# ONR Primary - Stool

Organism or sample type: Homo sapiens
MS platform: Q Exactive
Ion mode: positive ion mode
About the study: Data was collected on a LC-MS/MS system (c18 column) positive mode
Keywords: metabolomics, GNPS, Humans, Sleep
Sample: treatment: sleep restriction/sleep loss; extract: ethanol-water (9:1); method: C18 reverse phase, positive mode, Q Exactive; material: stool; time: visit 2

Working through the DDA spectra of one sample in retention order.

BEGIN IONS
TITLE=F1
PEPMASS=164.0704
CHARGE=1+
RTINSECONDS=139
55.0182 16 C3H3O+
79.0542 44 C6H7+ (loss of C3H3NO2)
91.0540 49 C7H7+ (loss of C2H3NO2)
93.0696 62 C7H9+ (loss of C2HNO2)
105.0698 73 C8H9+ (loss of CHNO2)
107.0488 50 C7H7O+ (loss of C2H3NO)
107.0854 57
113.9634 22
119.0854 17
121.0640 18 C8H9O+ (loss of HNCO)
122.0597 55 C7H8NO+ (loss of C2H2O)
123.0440 20 C7H7O2+ (loss of C2H3N)
123.0801 21
128.0491 17 C9H6N+ (loss of 2 H2O)
133.0643 65
135.0799 69
136.0753 47 C8H10NO+ (loss of CO)
137.0593 67 C8H9O2+ (loss of HCN)
145.1005 19
146.0596 56 C9H8NO+ (loss of H2O)
147.0796 21
164.0702 999 precursor
END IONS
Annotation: Composition C9H10NO2+; not identified further.

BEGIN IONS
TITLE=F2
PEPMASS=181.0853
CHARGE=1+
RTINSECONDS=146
53.0390 20 C4H5+
65.0387 22 C5H5+
91.0541 145 C7H7+ (loss of C3H6O3)
93.0698 263 C7H9+ (loss of C3H4O3)
95.0488 44 C6H7O+ (loss of C4H6O2)
103.0542 78 C8H7+ (loss of C2H6O3)
107.0852 18
110.0360 17
111.0438 20 C6H7O2+ (loss of C4H6O)
119.0485 23
121.0646 324 C8H9O+ (loss of C2H4O2)
121.1011 25
125.0598 44 C7H9O2+ (loss of C3H4O)
135.0803 97 C9H11O+ (loss of CH2O2)
138.0673 40 C8H10O2+•
148.0517 55 C9H8O2+•
149.0594 116 C9H9O2+ (loss of CH4O)
151.0384 18
163.0752 48 C10H11O2+ (loss of H2O)
166.0622 190
171.0651 20
181.0857 999 precursor
END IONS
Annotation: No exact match. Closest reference: Vanylglycol, COc1cc(C(O)CO)ccc1O ([M+H-H2O]+ 167.0703), shifted by +14.0157 (+CH2). Ion formula C10H13O3+. Treat the relationship as a lead only.

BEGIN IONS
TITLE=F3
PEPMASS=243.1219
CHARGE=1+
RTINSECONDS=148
79.0544 98 C6H7+
81.0699 160 C6H9+
95.0491 91 C6H7O+
95.0853 291 C7H11+
105.0698 169 C8H9+
123.0803 999 C8H11O+
133.0284 46 C8H5O2+
137.0595 46 C8H9O2+
140.0465 280 C7H8O3+•
141.0906 170 C8H13O2+
149.0233 42
151.0750 319 C9H11O2+ (loss of C3H8O3)
155.0700 407 C8H11O3+ (loss of C4H8O2)
165.0547 83 C9H9O3+ (loss of C3H10O2)
169.0860 120 C9H13O3+ (loss of C3H6O2)
179.0695 40 C10H11O3+ (loss of C2H8O2)
181.0495 298 C9H9O4+ (loss of C3H10O)
187.0964 121 C9H15O4+ (loss of C3H4O)
193.0491 128
207.0648 129
225.0763 44
243.1229 139 precursor
END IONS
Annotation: Composition C12H19O5+; not identified further.

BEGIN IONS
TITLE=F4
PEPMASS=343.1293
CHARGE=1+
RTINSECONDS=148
69.0337 26 C4H5O+
81.0335 63 C5H5O+
85.0285 25 C4H5O2+
109.0282 30 C6H5O2+
140.0466 26
155.0703 23 C8H11O3+
181.0493 432
182.0525 10
213.0667 102 C10H14O3P+
269.0573 36 C12H14O5P+ (loss of C4H10O)
325.0868 11
325.1226 51
343.1297 999 precursor
END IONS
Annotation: Level 4: C16H23O6P | [M+H]+.

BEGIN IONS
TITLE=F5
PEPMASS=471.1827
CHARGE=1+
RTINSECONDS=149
83.0103 17 C2H4NaO2+
95.0103 32 C3H4NaO2+
96.0184 9
111.0048 12 C3H4NaO3+
112.0126 11
113.0208 48 C3H6NaO3+
157.0470 14 C5H10NaO4+
185.0418 72 C6H10NaO5+
189.0517 12 C9H10NaO3+
201.0368 33 C6H10NaO6+
203.0521 21 C6H12NaO6+
219.0628 32 C10H12NaO4+
234.0859 278 C11H15NaO4+•
235.0927 33
259.0780 63 C9H16NaO7+
277.1039 39 C13H18NaO5+
309.1299 10
440.1651 14
441.1725 48 C19H30NaO10+ (loss of CH2O)
471.1828 999 precursor
END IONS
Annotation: C20H32NaO11+; most likely C20H32O11 as [M+Na]+. No structure assigned.
Structure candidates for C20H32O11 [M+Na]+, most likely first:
- 19% COc1cc(CCCO)cc(OC)c1OC(CO)COC1OC(CO)C(O)C(O)C1O (in silico)
- 13% COc1cc(OC(CO)COC2OC(CO)C(O)C(O)C2O)c(OC)cc1CCCO
- 68% other
